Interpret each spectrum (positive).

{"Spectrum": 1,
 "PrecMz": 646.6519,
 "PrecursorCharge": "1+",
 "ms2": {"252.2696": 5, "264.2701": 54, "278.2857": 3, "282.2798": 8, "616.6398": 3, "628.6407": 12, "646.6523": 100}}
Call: The ion is C43H84NO2+. Retention time: 9.1 min.
Assigned peaks: 646.6523 = C43H84NO2+ precursor | 628.6407 = C43H82NO+ (H2O lost) | 616.6398 = C42H82NO+ (CH2O lost) | 282.2798 = C18H36NO+ | 278.2857 = C19H36N+ | 264.2701 = C18H34N+ | 252.2696 = C17H34N+

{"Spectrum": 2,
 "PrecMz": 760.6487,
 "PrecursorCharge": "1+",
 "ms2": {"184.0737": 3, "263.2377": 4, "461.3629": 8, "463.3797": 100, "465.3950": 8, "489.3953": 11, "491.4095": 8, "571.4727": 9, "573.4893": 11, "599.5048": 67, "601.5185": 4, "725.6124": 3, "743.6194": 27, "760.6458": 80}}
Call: [M+NH4]+ of TG 44:4, C47H82O6 (rule-based lipid annotation). Retention time: 9.0 min.
Assigned peaks: 760.6458 = C47H86NO6+ precursor | 743.6194 = C47H83O6+ (NH3 lost) | 599.5048 = C39H67O4+ | 573.4893 = C37H65O4+ | 571.4727 = C37H63O4+ | 491.4095 = C31H55O4+ | 489.3953 = C31H53O4+ | 465.3950 = C29H53O4+ | 463.3797 = C29H51O4+ | 461.3629 = C29H49O4+ | 263.2377 = C18H31O+

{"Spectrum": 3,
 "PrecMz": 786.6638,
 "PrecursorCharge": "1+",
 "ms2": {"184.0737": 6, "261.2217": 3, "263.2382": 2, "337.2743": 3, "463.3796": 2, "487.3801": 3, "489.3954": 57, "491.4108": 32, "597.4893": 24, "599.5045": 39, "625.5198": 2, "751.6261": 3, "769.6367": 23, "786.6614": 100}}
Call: triacylglycerol; TG 46:5; C49H84O6; [M+NH4]+. Only the total of carbons and double bonds is known. Retention time: 9.1 min.
Assigned peaks: 786.6614 = C49H88NO6+ precursor | 769.6367 = C49H85O6+ (NH3 lost) | 751.6261 = C49H83O5+ (H2O + NH3 lost) | 599.5045 = C39H67O4+ | 597.4893 = C39H65O4+ | 491.4108 = C31H55O4+ | 489.3954 = C31H53O4+ | 487.3801 = C31H51O4+ | 337.2743 = C21H37O3+ | 263.2382 = C18H31O+ | 261.2217 = C18H29O+

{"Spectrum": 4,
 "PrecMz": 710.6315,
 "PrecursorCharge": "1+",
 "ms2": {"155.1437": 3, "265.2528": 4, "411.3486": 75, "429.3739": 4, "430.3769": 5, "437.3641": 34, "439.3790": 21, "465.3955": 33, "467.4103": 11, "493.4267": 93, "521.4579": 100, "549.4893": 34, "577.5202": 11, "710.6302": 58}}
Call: Level 3: TG 40:1 | C43H80O6 | [M+NH4]+. Sum composition; the individual chains are not resolved. Retention time: 9.1 min.
Assigned peaks: 710.6302 = C43H84NO6+ precursor | 577.5202 = C37H69O4+ | 549.4893 = C35H65O4+ | 521.4579 = C33H61O4+ | 493.4267 = C31H57O4+ | 467.4103 = C29H55O4+ | 465.3955 = C29H53O4+ | 439.3790 = C27H51O4+ | 437.3641 = C27H49O4+ | 411.3486 = C25H47O4+

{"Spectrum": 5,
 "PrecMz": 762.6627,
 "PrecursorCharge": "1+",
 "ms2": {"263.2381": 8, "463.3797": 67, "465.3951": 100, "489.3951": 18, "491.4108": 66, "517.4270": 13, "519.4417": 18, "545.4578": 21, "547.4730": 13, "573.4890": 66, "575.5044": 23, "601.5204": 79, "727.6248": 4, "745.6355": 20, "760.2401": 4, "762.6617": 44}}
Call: triacylglycerol; TG 44:3; C47H84O6; [M+NH4]+. Only the total of carbons and double bonds is known. Retention time: 9.3 min.
Assigned peaks: 762.6617 = C47H88NO6+ precursor | 745.6355 = C47H85O6+ (NH3 lost) | 601.5204 = C39H69O4+ | 575.5044 = C37H67O4+ | 573.4890 = C37H65O4+ | 547.4730 = C35H63O4+ | 545.4578 = C35H61O4+ | 519.4417 = C33H59O4+ | 517.4270 = C33H57O4+ | 491.4108 = C31H55O4+ | 489.3951 = C31H53O4+ | 465.3951 = C29H53O4+ | 463.3797 = C29H51O4+ | 263.2381 = C18H31O+

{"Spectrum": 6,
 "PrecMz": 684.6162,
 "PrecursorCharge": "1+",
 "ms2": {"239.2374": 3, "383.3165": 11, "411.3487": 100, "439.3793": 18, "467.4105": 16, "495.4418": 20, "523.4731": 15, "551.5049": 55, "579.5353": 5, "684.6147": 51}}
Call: Lipid: TG 38:0 (C41H78O6, [M+NH4]+). Retention time: 9.1 min.
Assigned peaks: 684.6147 = C41H82NO6+ precursor | 579.5353 = C37H71O4+ | 551.5049 = C35H67O4+ | 523.4731 = C33H63O4+ | 495.4418 = C31H59O4+ | 467.4105 = C29H55O4+ | 439.3793 = C27H51O4+ | 411.3487 = C25H47O4+ | 383.3165 = C23H43O4+

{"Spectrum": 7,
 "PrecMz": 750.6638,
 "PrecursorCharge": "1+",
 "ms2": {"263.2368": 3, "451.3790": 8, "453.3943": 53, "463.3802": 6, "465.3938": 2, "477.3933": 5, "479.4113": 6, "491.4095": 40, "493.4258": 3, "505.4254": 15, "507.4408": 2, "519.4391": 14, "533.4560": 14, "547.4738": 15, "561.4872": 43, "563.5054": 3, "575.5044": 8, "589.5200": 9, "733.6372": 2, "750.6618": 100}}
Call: Level 3: TG 43:2 | C46H84O6 | [M+NH4]+. Retention time: 9.3 min.
Assigned peaks: 750.6618 = C46H88NO6+ precursor | 589.5200 = C38H69O4+ | 575.5044 = C37H67O4+ | 563.5054 = C36H67O4+ | 561.4872 = C36H65O4+ | 547.4738 = C35H63O4+ | 533.4560 = C34H61O4+ | 507.4408 = C32H59O4+ | 505.4254 = C32H57O4+ | 493.4258 = C31H57O4+ | 491.4095 = C31H55O4+ | 479.4113 = C30H55O4+ | 477.3933 = C30H53O4+ | 465.3938 = C29H53O4+ | 463.3802 = C29H51O4+ | 453.3943 = C28H53O4+ | 451.3790 = C28H51O4+ | 263.2368 = C18H31O+

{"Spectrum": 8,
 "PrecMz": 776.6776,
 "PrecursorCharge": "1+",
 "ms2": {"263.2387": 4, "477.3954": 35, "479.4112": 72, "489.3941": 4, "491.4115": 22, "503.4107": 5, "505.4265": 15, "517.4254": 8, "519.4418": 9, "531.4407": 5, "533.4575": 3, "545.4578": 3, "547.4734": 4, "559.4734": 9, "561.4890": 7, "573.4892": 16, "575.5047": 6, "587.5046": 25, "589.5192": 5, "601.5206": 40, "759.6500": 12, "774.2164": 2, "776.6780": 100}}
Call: Lipid: TG 45:3 (C48H86O6, [M+NH4]+). Sum composition; the individual chains are not resolved. Retention time: 9.4 min.
Assigned peaks: 776.6780 = C48H90NO6+ precursor | 759.6500 = C48H87O6+ (NH3 lost) | 601.5206 = C39H69O4+ | 589.5192 = C38H69O4+ | 587.5046 = C38H67O4+ | 575.5047 = C37H67O4+ | 573.4892 = C37H65O4+ | 561.4890 = C36H65O4+ | 559.4734 = C36H63O4+ | 547.4734 = C35H63O4+ | 545.4578 = C35H61O4+ | 533.4575 = C34H61O4+ | 531.4407 = C34H59O4+ | 519.4418 = C33H59O4+ | 517.4254 = C33H57O4+ | 505.4265 = C32H57O4+ | 503.4107 = C32H55O4+ | 491.4115 = C31H55O4+ | 489.3941 = C31H53O4+ | 479.4112 = C30H55O4+ | 477.3954 = C30H53O4+ | 263.2387 = C18H31O+

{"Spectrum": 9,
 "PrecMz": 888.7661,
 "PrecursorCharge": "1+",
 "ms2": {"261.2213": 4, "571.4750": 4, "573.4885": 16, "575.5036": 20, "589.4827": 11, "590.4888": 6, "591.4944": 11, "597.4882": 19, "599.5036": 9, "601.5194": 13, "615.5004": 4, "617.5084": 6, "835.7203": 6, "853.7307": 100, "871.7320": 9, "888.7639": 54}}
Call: Likely formula C55H98O7 ([M+NH4]+, ion C55H102NO7+). Class: Glycerolipids. Retention time: 9.0 min.
Assigned peaks: 888.7639 = C55H102NO7+ precursor | 853.7307 = C55H97O6+ (H2O + NH3 lost) | 835.7203 = C55H95O5+ (2 H2O + NH3 lost) | 601.5194 = C39H69O4+ | 599.5036 = C39H67O4+ | 589.4827 = C37H65O5+ | 575.5036 = C37H67O4+ | 573.4885 = C37H65O4+ | 571.4750 = C37H63O4+ | 261.2213 = C18H29O+

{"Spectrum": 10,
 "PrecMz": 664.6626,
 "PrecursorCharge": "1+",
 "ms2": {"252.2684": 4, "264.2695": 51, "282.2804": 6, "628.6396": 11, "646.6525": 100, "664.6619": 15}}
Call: Lipid: Cer 18:1;O2/25:0 (C43H85NO3, [M+H]+). Retention time: 9.1 min.
Assigned peaks: 664.6619 = C43H86NO3+ precursor | 646.6525 = C43H84NO2+ (H2O lost) | 628.6396 = C43H82NO+ (2 H2O lost) | 282.2804 = C18H36NO+ | 264.2695 = C18H34N+ | 252.2684 = C17H34N+

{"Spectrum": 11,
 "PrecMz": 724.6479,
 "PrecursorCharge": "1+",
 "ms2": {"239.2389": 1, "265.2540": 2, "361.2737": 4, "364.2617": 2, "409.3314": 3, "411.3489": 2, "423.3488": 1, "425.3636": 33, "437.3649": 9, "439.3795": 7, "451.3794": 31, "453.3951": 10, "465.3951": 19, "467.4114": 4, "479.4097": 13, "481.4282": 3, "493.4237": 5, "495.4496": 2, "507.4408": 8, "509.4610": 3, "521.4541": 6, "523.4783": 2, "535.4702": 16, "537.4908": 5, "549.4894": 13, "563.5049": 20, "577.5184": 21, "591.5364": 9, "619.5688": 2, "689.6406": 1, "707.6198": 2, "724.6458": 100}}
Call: Lipid: TG 41:1 (C44H82O6, [M+NH4]+). Retention time: 9.3 min.
Assigned peaks: 724.6458 = C44H86NO6+ precursor | 707.6198 = C44H83O6+ (NH3 lost) | 619.5688 = C40H75O4+ | 591.5364 = C38H71O4+ | 577.5184 = C37H69O4+ | 563.5049 = C36H67O4+ | 549.4894 = C35H65O4+ | 537.4908 = C34H65O4+ | 509.4610 = C32H61O4+ | 507.4408 = C32H59O4+ | 481.4282 = C30H57O4+ | 479.4097 = C30H55O4+ | 467.4114 = C29H55O4+ | 465.3951 = C29H53O4+ | 453.3951 = C28H53O4+ | 451.3794 = C28H51O4+ | 439.3795 = C27H51O4+ | 437.3649 = C27H49O4+ | 425.3636 = C26H49O4+ | 411.3489 = C25H47O4+ | 409.3314 = C25H45O4+ | 361.2737 = C23H37O3+ | 265.2540 = C18H33O+

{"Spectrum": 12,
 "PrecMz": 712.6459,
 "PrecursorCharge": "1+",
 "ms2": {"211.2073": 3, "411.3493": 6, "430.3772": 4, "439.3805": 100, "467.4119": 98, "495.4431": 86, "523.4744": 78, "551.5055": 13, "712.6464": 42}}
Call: Lipid: TG 40:0 (C43H82O6, [M+NH4]+). Sum composition; the individual chains are not resolved. Retention time: 9.4 min.
Assigned peaks: 712.6464 = C43H86NO6+ precursor | 551.5055 = C35H67O4+ | 523.4744 = C33H63O4+ | 495.4431 = C31H59O4+ | 467.4119 = C29H55O4+ | 439.3805 = C27H51O4+ | 411.3493 = C25H47O4+

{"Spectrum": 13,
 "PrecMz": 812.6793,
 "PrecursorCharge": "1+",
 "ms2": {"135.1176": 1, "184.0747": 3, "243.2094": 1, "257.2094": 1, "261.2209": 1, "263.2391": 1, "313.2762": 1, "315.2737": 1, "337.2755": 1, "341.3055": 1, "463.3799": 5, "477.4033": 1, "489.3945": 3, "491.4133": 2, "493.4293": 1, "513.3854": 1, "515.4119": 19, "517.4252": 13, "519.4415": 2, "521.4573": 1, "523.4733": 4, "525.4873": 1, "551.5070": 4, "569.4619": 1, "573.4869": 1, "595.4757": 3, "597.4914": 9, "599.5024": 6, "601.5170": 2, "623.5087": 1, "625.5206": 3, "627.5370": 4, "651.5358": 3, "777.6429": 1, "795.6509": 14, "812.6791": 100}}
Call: triacylglycerol; TG 48:6; C51H86O6; [M+NH4]+. Retention time: 9.2 min.
Assigned peaks: 812.6791 = C51H90NO6+ precursor | 795.6509 = C51H87O6+ (NH3 lost) | 777.6429 = C51H85O5+ (H2O + NH3 lost) | 651.5358 = C43H71O4+ | 627.5370 = C41H71O4+ | 625.5206 = C41H69O4+ | 623.5087 = C41H67O4+ | 599.5024 = C39H67O4+ | 597.4914 = C39H65O4+ | 595.4757 = C39H63O4+ | 551.5070 = C35H67O4+ | 523.4733 = C33H63O4+ | 521.4573 = C33H61O4+ | 519.4415 = C33H59O4+ | 517.4252 = C33H57O4+ | 515.4119 = C33H55O4+ | 489.3945 = C31H53O4+ | 463.3799 = C29H51O4+ | 341.3055 = C21H41O3+ | 337.2755 = C21H37O3+ | 313.2762 = C19H37O3+ | 261.2209 = C18H29O+ | 135.1176 = C10H15+

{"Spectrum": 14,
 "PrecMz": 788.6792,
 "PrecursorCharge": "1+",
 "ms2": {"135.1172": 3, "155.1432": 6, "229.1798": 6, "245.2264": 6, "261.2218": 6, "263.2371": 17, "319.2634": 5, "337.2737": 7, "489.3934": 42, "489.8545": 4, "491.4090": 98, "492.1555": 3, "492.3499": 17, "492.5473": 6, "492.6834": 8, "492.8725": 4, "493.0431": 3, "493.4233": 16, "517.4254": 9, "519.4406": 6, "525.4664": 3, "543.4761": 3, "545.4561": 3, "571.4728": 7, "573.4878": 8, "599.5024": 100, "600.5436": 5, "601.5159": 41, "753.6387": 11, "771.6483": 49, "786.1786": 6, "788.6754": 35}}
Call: Level 3: TG 46:4 | C49H86O6 | [M+NH4]+. Retention time: 9.3 min.
Assigned peaks: 788.6754 = C49H90NO6+ precursor | 771.6483 = C49H87O6+ (NH3 lost) | 753.6387 = C49H85O5+ (H2O + NH3 lost) | 599.5024 = C39H67O4+ | 573.4878 = C37H65O4+ | 571.4728 = C37H63O4+ | 519.4406 = C33H59O4+ | 517.4254 = C33H57O4+ | 491.4090 = C31H55O4+ | 489.3934 = C31H53O4+ | 337.2737 = C21H37O3+ | 319.2634 = C21H35O2+ | 263.2371 = C18H31O+ | 261.2218 = C18H29O+ | 245.2264 = C18H29+ | 229.1798 = C13H25O3+ | 155.1432 = C10H19O+

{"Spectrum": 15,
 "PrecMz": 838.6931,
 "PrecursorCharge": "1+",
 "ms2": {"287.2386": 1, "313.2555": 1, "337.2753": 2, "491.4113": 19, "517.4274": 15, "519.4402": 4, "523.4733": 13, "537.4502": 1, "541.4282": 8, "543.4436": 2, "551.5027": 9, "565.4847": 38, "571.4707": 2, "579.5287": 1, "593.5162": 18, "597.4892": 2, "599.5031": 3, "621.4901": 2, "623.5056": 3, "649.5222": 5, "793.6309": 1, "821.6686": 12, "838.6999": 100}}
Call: Lipid: TG 50:7 (C53H88O6, [M+NH4]+). Sum composition; the individual chains are not resolved. Retention time: 9.4 min.
Assigned peaks: 838.6999 = C53H92NO6+ precursor | 821.6686 = C53H89O6+ (NH3 lost) | 649.5222 = C43H69O4+ | 623.5056 = C41H67O4+ | 621.4901 = C41H65O4+ | 599.5031 = C39H67O4+ | 597.4892 = C39H65O4+ | 593.5162 = C37H69O5+ | 571.4707 = C37H63O4+ | 565.4847 = C35H65O5+ | 551.5027 = C35H67O4+ | 543.4436 = C35H59O4+ | 541.4282 = C35H57O4+ | 523.4733 = C33H63O4+ | 519.4402 = C33H59O4+ | 517.4274 = C33H57O4+ | 491.4113 = C31H55O4+ | 337.2753 = C21H37O3+

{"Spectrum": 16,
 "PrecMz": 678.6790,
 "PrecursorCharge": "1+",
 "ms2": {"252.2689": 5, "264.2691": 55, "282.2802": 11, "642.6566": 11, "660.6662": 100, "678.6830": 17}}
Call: [M+H]+ of Cer 18:1;O2/26:0, C44H87NO3 (rule-based lipid annotation). Double-bond positions are not determined. Retention time: 9.3 min.
Assigned peaks: 678.6830 = C44H88NO3+ precursor | 660.6662 = C44H86NO2+ (H2O lost) | 642.6566 = C44H84NO+ (2 H2O lost) | 282.2802 = C18H36NO+ | 264.2691 = C18H34N+ | 252.2689 = C17H34N+

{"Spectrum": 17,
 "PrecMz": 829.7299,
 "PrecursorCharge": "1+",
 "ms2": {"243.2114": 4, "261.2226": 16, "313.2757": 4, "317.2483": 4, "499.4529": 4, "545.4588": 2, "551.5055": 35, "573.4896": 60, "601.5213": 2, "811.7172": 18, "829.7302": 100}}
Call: Likely formula C53H96O6 ([M+H]+, ion C53H97O6+). Retention time: 9.2 min.
Assigned peaks: 829.7302 = C53H97O6+ precursor | 811.7172 = C53H95O5+ (H2O lost) | 573.4896 = C37H65O4+ | 551.5055 = C35H67O4+ | 499.4529 = C34H59O2+ | 317.2483 = C21H33O2+ | 313.2757 = C19H37O3+ | 261.2226 = C18H29O+ | 243.2114 = C18H27+

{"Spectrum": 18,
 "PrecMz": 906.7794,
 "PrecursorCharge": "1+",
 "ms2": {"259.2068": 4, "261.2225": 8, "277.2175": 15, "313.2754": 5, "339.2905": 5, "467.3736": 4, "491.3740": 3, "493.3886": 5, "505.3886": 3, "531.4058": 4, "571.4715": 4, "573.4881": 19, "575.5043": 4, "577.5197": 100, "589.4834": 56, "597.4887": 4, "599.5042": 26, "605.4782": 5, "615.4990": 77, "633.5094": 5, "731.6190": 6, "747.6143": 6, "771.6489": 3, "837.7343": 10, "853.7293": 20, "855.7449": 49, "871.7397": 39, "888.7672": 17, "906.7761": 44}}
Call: Tentative composition C55H104NO8+. Retention time: 9.2 min.
Assigned peaks: 906.7761 = C55H104NO8+ precursor | 888.7672 = C55H102NO7+ (H2O lost) | 871.7397 = C55H99O7+ (H2O + NH3 lost) | 853.7293 = C55H97O6+ (2 H2O + NH3 lost) | 747.6143 = C46H83O7+ | 731.6190 = C46H83O6+ | 633.5094 = C39H69O6+ | 605.4782 = C37H65O6+ | 589.4834 = C37H65O5+ | 577.5197 = C37H69O4+ | 573.4881 = C37H65O4+ | 493.3886 = C30H53O5+ | 467.3736 = C28H51O5+ | 339.2905 = C21H39O3+ | 313.2754 = C19H37O3+ | 277.2175 = C18H29O2+ | 261.2225 = C18H29O+

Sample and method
Species: Rattus norvegicus
Method: QTOF positive mode
Material: mammary gland fat pad
Title: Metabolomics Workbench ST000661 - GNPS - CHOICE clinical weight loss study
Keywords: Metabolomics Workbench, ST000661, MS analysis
